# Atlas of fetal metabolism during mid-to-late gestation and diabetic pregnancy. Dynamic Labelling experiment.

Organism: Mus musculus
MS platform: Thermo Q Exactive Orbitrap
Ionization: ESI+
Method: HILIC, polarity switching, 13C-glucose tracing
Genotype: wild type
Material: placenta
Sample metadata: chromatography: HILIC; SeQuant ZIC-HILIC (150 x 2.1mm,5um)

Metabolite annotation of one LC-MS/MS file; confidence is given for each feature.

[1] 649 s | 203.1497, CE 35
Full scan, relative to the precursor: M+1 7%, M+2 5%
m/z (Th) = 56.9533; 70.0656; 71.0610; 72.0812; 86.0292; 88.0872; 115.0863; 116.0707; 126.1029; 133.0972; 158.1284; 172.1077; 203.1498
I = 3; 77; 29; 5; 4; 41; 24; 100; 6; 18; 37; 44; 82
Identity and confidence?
C8H18N4O2, seen as [M+H]+. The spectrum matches Symmetric dimethylarginine, N(C)=C(NC)NCCCC(N)C(=O)O (MSI level 2). Ambiguous: N,N-dimethylarginine (CN(C)C(=N)NCCCC(N)C(=O)O) fits too. (Organic acids and derivatives / Carboxylic acids and derivatives).
Peak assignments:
  70.0656 C4H8N+
  71.0610 C3H7N2+
  72.0812 C4H10N+
  88.0872 C3H10N3+
  115.0863 C5H11N2O+ (C3H8N2O lost)
  116.0707 C5H10NO2+ (C3H9N3 lost)
  126.1029 C6H12N3+ (C2H7NO2 lost)
  133.0972 C5H13N2O2+ (C3H6N2 lost)
  158.1284 C7H16N3O+ (CH3NO lost)
  172.1077 C7H14N3O2+ (CH5N lost)
  203.1498 C8H19N4O2+ precursor

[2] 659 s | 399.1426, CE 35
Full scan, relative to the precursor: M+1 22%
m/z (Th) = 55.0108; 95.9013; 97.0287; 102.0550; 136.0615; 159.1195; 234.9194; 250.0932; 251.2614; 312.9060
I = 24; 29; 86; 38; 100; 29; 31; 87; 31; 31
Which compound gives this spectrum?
Ion formula C15H23N6O5S+; adduct and structure open. Class: 5'-deoxyribonucleosides. (p = 1.00).
Peak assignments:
  97.0287 C5H5O2+
  102.0550 C4H8NO2+
  136.0615 C5H6N5+
  159.1195 C9H19S+
  250.0932 C10H12N5O3+

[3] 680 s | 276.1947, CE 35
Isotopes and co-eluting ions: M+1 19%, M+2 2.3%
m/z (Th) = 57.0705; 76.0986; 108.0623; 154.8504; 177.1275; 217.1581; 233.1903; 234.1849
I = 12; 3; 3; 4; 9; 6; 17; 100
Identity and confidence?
Ion formula C17H26NO2+; adduct and structure open. (p = 0.99).
Peak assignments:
  57.0705 C4H9+
  177.1275 C12H17O+ (C5H9NO lost)
  217.1581 C15H21O+ (C2H5NO lost)
  233.1903 C16H25O+ (HNCO lost)
  234.1849 C15H24NO+ (C2H2O lost)

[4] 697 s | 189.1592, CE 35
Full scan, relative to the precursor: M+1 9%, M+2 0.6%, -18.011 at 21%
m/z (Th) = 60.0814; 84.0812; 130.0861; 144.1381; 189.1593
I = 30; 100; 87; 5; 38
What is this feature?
Ion formula C9H21N2O2+; adduct and structure open. (p = 1.00).
Peak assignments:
  60.0814 C3H10N+
  84.0812 C5H10N+
  130.0861 C6H12NO2+ (C3H9N lost)
  144.1381 C8H18NO+ (CH3NO lost)
  189.1593 C9H21N2O2+ precursor

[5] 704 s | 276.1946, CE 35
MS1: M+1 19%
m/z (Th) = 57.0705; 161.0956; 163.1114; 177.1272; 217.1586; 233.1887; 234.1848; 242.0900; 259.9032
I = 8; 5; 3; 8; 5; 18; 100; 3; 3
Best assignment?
Ion formula C17H26NO2+; adduct and structure open. (p = 0.99).
Peak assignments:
  57.0705 C4H9+
  161.0956 C11H13O+
  177.1272 C12H17O+ (C5H9NO lost)
  217.1586 C15H21O+ (C2H5NO lost)
  233.1887 C16H25O+ (HNCO lost)
  234.1848 C15H24NO+ (C2H2O lost)

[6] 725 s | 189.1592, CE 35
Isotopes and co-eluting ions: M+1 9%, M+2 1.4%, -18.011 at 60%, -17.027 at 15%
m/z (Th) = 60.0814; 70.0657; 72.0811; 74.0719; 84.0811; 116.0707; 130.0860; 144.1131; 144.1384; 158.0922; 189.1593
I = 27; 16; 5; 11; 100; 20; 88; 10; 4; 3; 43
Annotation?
Ion formula C9H21N2O2+; adduct and structure open. Class: Carboxylic acids and derivatives. (p = 1.00).
Peak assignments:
  60.0814 C3H10N+
  70.0657 C4H8N+
  72.0811 C4H10N+
  84.0811 C5H10N+
  116.0707 C5H10NO2+ (C4H11N lost)
  130.0860 C6H12NO2+ (C3H9N lost)
  144.1384 C8H18NO+ (CH3NO lost)
  189.1593 C9H21N2O2+ precursor

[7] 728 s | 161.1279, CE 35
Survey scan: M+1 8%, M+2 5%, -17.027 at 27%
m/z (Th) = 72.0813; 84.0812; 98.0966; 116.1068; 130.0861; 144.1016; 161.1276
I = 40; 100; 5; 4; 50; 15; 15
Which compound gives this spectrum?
Putatively N-Methyllysine (C7H16N2O2, [M+H]+): CNCCCCC(N)C(=O)O.
Peak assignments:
  84.0812 C5H10N+ (C2H7NO2 lost)
  98.0966 C6H12N+ (CH5NO2 lost)
  116.1068 C6H14NO+ (CH3NO lost)
  130.0861 C6H12NO2+ (CH5N lost)
  144.1016 C7H14NO2+ (NH3 lost)
  161.1276 C7H17N2O2+ precursor

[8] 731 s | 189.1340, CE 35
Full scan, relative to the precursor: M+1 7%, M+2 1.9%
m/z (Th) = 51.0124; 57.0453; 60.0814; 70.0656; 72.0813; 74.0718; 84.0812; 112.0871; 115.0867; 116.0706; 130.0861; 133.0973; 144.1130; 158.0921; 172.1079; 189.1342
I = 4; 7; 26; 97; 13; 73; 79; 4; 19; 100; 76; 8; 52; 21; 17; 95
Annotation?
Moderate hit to Targinine, CNC(=N)NCCCC(N)C(=O)O; C7H16N4O2 as [M+H]+. The formula is firmer than the structure.
Peak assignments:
  57.0453 C2H5N2+
  70.0656 C4H8N+
  72.0813 C4H10N+
  112.0871 C5H10N3+ (C2H7NO2 lost)
  115.0867 C5H11N2O+ (C2H6N2O lost)
  116.0706 C5H10NO2+ (C2H7N3 lost)
  133.0973 C5H13N2O2+ (C2H4N2 lost)
  144.1130 C6H14N3O+ (CH3NO lost)
  158.0921 C6H12N3O2+ (CH5N lost)
  172.1079 C7H14N3O2+ (NH3 lost)
  189.1342 C7H17N4O2+ precursor

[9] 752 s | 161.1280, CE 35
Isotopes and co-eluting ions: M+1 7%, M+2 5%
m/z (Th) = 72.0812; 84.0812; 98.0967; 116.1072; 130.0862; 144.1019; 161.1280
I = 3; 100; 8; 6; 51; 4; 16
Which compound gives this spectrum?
[M+H]+, C7H16N2O2, C(CCCNC)C(N)C(=O)O, N-Methyllysine [level 2].
Peak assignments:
  84.0812 C5H10N+ (C2H7NO2 lost)
  98.0967 C6H12N+ (CH5NO2 lost)
  116.1072 C6H14NO+ (CH3NO lost)
  130.0862 C6H12NO2+ (CH5N lost)
  144.1019 C7H14NO2+ (NH3 lost)
  161.1280 C7H17N2O2+ precursor

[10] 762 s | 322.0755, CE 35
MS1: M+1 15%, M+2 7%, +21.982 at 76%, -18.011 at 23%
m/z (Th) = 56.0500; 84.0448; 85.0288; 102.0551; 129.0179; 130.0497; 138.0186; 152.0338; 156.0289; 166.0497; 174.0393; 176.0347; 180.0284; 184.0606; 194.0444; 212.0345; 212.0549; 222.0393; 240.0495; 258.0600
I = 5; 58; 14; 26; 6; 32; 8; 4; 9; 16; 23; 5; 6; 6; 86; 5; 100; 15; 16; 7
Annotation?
C11H16NO10+; most likely C11H15NO10 as [M+H]+. No structure assigned. (p = 1.00).
Peak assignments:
  56.0500 C3H6N+
  84.0448 C4H6NO+
  85.0288 C4H5O2+
  102.0551 C4H8NO2+
  129.0179 C5H5O4+
  130.0497 C5H8NO3+
  138.0186 C6H4NO3+
  152.0338 C7H6NO3+
  156.0289 C6H6NO4+
  166.0497 C8H8NO3+
  174.0393 C6H8NO5+
  176.0347 C9H6NO3+
  180.0284 C8H6NO4+
  184.0606 C8H10NO4+
  194.0444 C9H8NO4+
  212.0549 C9H10NO5+
  222.0393 C10H8NO5+
  240.0495 C10H10NO6+ (CH6O4 lost)
  258.0600 C10H12NO7+ (CH2O2 + H2O lost)
Structure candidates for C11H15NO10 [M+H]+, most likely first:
  O=C(O)CCC(NC(=O)CC(O)(CC(=O)O)C(=O)O)C(=O)O (0.30)
  O=C(O)CCC(NC(=O)C(O)(CC(=O)O)CC(=O)O)C(=O)O (0.23)
  NC(CCC(=O)O)C(=O)OC(CC(=O)O)(CC(=O)O)C(=O)O (0.05)
  none of these (0.42)

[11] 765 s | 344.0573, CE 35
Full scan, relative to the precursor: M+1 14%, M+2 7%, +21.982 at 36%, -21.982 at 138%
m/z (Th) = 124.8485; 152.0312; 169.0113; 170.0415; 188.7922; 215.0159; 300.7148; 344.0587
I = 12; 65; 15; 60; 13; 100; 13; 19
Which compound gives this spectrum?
C11H15NNaO10+; most likely C11H15NO10 as [M+Na]+. No structure assigned. Class: Carboxylic acids and derivatives. (p = 0.95).
Peak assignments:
  152.0312 C5H7NNaO3+
  169.0113 C5H6NaO5+
  170.0415 C5H9NNaO4+
  215.0159 C6H8NaO7+
  344.0587 C11H15NNaO10+ precursor
Structure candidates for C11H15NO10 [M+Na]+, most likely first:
  O=C(O)CCC(NC(=O)CC(O)(CC(=O)O)C(=O)O)C(=O)O (0.16)
  O=C(O)CCC(NC(=O)C(O)(CC(=O)O)CC(=O)O)C(=O)O (0.05)
  NC(CCC(=O)OC(CC(=O)O)(CC(=O)O)C(=O)O)C(=O)O (0.05)
  NC(CCC(=O)O)C(=O)OC(CC(=O)O)(CC(=O)O)C(=O)O (0.04)
  none of these (0.70)

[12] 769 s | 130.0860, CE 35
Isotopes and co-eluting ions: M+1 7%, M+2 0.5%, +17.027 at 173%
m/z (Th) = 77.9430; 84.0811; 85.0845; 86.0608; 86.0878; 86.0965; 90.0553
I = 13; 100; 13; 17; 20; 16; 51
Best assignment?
Ion formula C6H12NO2+; adduct and structure open. (p = 0.99).
Peak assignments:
  84.0811 C5H10N+ (CH2O2 lost)
  86.0608 C4H8NO+ (C2H4O lost)
  86.0965 C5H12N+ (CO2 lost)
  90.0553 C3H8NO2+ (C3H4 lost)
Structure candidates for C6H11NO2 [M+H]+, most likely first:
  2-(prop-1-en-2-ylamino)propanoic acid, C=C(C)NC(C)C(=O)O (0.41)
  none of these (0.59)

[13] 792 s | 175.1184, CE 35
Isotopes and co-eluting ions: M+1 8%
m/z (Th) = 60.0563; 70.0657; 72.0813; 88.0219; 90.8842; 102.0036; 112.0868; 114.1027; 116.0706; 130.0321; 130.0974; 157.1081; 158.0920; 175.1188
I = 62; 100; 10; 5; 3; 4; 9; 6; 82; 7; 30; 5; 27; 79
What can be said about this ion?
[M+H]+, C6H14N4O2, NC(N)=NCCCC(N)C(=O)O, Arginine [level 2] Stereochemistry is not determined. Belongs to Organic acids and derivatives / Carboxylic acids and derivatives.
Peak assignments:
  70.0657 C4H8N+
  72.0813 C4H10N+
  112.0868 C5H10N3+ (CH5NO2 lost)
  114.1027 C5H12N3+ (CH3NO2 lost)
  116.0706 C5H10NO2+ (piece *CCCC(N)C(=O)O)
  130.0974 C5H12N3O+ (CH3NO lost)
  157.1081 C6H13N4O+ (H2O lost)
  158.0920 C6H12N3O2+ (NH3 lost)
  175.1188 C6H15N4O2+ precursor

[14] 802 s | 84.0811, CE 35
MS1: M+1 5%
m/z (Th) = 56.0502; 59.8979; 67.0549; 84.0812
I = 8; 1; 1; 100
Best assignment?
Ion formula C5H10N+; adduct and structure open. (p = 1.00).
Peak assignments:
  56.0502 C3H6N+ (C2H4 lost)
  67.0549 C5H7+ (NH3 lost)
  84.0812 C5H10N+ precursor
Structure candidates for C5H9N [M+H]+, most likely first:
  Pentanenitrile, CCCCC#N (0.14)
  2-Methylbutyronitrile, CCC(C)C#N (0.03)
  none of these (0.83)

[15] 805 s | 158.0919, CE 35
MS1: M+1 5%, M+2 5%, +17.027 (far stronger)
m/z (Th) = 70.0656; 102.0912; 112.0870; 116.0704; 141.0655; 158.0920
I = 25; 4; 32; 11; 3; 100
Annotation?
C6H12N3O2+; most likely C6H11N3O2 as [M+H]+. No structure assigned. Class: Carboxylic acids and derivatives. (p = 0.96).
Peak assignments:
  70.0656 C4H8N+ (C2H4N2O2 lost)
  102.0912 C5H12NO+ (CN2O lost)
  112.0870 C5H10N3+ (CH2O2 lost)
  116.0704 C5H10NO2+ (CH2N2 lost)
  141.0655 C6H9N2O2+ (NH3 lost)
  158.0920 C6H12N3O2+ precursor
Structure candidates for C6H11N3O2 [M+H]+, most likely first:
  2-amino-5-(cyanoamino)pentanoic acid, N#CNCCCC(N)C(=O)O (0.18)
  NC1=NCCCC(C(=O)O)N1 (0.18)
  2-amino-2-(propyliminomethylimino)acetic acid, CCCN=CN=C(N)C(=O)O (0.04)
  none of these (0.60)

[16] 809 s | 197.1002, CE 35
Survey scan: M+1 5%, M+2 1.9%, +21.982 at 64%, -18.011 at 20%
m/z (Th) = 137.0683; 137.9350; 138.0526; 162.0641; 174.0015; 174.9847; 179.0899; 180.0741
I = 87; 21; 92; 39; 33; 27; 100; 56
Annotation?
Putatively Arginine (C6H14N4O2, [M+Na]+): NC(N)=NCCCC(N)C(=O)O No standard was run, so an isomer is possible.
Peak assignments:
  137.0683 C5H10N2NaO+ (CH4N2O lost)
  138.0526 C5H9NNaO2+ (CH5N3 lost)
  179.0899 C6H12N4NaO+ (H2O lost)
  180.0741 C6H11N3NaO2+ (NH3 lost)

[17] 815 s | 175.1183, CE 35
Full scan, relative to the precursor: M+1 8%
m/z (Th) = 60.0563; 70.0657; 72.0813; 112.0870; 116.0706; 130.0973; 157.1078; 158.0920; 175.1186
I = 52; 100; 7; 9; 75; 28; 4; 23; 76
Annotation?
Arginine, C6H14N4O2, [M+H]+, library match (level 2). SMILES NC(N)=NCCCC(N)C(=O)O A positional isomer or stereoisomer could give the same spectrum.
Peak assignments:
  70.0657 C4H8N+
  72.0813 C4H10N+
  112.0870 C5H10N3+ (CH5NO2 lost)
  116.0706 C5H10NO2+ (piece *CCCC(N)C(=O)O)
  130.0973 C5H12N3O+ (CH3NO lost)
  157.1078 C6H13N4O+ (H2O lost)
  158.0920 C6H12N3O2+ (NH3 lost)
  175.1186 C6H15N4O2+ precursor

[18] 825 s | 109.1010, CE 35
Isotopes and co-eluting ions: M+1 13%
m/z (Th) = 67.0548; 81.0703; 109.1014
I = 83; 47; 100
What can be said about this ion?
Ion formula C8H13+; adduct and structure open. (p = 1.00).
Peak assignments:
  67.0548 C5H7+ (C3H6 lost)
  81.0703 C6H9+ (C2H4 lost)
  109.1014 C8H13+ precursor

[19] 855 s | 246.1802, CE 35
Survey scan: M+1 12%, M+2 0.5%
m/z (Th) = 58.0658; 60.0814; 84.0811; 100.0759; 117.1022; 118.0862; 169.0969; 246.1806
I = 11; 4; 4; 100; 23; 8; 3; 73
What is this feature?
C11H24N3O3+; most likely C11H24N3O3 as [M]+. No structure assigned. Class: Carboxylic acids and derivatives. (p = 0.71).
Peak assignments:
  58.0658 C3H8N+
  60.0814 C3H10N+
  100.0759 C5H10NO+
  117.1022 C5H13N2O+
  118.0862 C5H12NO2+
  246.1806 C11H24N3O3+ precursor
Structure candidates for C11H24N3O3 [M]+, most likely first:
  C[N+](C)(C)CC(=O)NCCCCC(N)C(=O)O (0.22)
  C[N+](C)(C)CC(=O)NC(CCCCN)C(=O)O (in silico) (0.12)
  none of these (0.66)

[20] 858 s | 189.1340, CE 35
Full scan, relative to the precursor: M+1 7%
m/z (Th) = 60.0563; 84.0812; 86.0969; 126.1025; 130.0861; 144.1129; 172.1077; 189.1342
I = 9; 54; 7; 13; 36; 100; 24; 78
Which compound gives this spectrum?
Neutral formula C7H16N4O2 ([M+H]+); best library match Homoarginine, SMILES N=C(N)NCCCCC(N)C(=O)O. Stereochemistry is not determined. Belongs to Carboxylic acids and derivatives.
Peak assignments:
  84.0812 C5H10N+
  86.0969 C5H12N+
  126.1025 C6H12N3+ (CH5NO2 lost)
  130.0861 C6H12NO2+ (piece *CCCCC(N)C(=O)O)
  144.1129 C6H14N3O+ (CH3NO lost)
  172.1077 C7H14N3O2+ (NH3 lost)
  189.1342 C7H17N4O2+ precursor

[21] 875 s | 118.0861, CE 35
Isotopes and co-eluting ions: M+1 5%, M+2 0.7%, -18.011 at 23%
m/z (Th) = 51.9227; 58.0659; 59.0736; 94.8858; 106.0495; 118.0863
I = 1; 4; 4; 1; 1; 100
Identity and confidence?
Ion formula C5H12NO2+; adduct and structure open. Class: Carboxylic acids and derivatives. (p = 1.00).
Peak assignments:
  58.0659 C3H8N+ (C2H4O2 lost)
  118.0863 C5H12NO2+ precursor

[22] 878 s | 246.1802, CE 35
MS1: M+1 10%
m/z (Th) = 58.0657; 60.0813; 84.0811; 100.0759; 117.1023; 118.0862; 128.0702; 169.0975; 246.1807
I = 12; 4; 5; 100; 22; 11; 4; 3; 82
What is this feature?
C11H24N3O3+; most likely C11H24N3O3 as [M]+. No structure assigned. (p = 0.71).
Peak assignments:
  58.0657 C3H8N+
  84.0811 C5H10N+
  100.0759 C5H10NO+
  117.1023 C5H13N2O+
  118.0862 C5H12NO2+
  128.0702 C6H10NO2+
  246.1807 C11H24N3O3+ precursor
Structure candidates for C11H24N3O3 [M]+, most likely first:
  C[N+](C)(C)CC(=O)NCCCCC(N)C(=O)O (0.22)
  C[N+](C)(C)CC(=O)NC(CCCCN)C(=O)O (in silico) (0.12)
  none of these (0.66)

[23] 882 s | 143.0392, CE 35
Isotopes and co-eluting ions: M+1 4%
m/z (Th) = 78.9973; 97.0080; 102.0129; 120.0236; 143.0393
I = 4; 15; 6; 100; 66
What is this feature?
Unassigned.

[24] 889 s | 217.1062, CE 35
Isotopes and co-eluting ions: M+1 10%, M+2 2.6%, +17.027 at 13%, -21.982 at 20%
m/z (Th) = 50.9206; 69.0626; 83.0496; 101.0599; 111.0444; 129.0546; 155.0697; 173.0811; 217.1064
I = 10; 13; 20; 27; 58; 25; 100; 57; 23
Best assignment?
C10H17O5+; most likely C10H16O5 as [M+H]+. No structure assigned. (p = 0.80).
Peak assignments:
  83.0496 C5H7O+
  101.0599 C5H9O2+
  111.0444 C6H7O2+
  129.0546 C6H9O3+ (C4H8O2 lost)
  155.0697 C8H11O3+ (C2H6O2 lost)
  173.0811 C8H13O4+ (C2H4O lost)
  217.1064 C10H17O5+ precursor
Structure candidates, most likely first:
  Lactone G (AA-DEG), O=C1CCCCC(=O)OCCOCCO1 as [M+H]+ (0.30)
  bis(2-hydroxyethyl) hexanedioate, O=C(CCCCC(=O)OCCO)OCCO as [M+H-H2O]+ (0.17)
  none of these (0.53)

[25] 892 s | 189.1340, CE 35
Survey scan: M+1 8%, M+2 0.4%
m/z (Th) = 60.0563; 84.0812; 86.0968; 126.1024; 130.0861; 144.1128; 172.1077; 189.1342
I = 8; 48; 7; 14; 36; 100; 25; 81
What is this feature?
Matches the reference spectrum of Homoarginine. Formula C7H16N4O2, ion [M+H]+, structure C(=O)(O)C(N)CCCCNC(=N)N. Stereochemistry is not determined.
Peak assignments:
  84.0812 C5H10N+
  86.0968 C5H12N+
  126.1024 C6H12N3+ (CH5NO2 lost)
  130.0861 C6H12NO2+ (piece *CCCCC(N)C(=O)O)
  144.1128 C6H14N3O+ (CH3NO lost)
  172.1077 C7H14N3O2+ (NH3 lost)
  189.1342 C7H17N4O2+ precursor
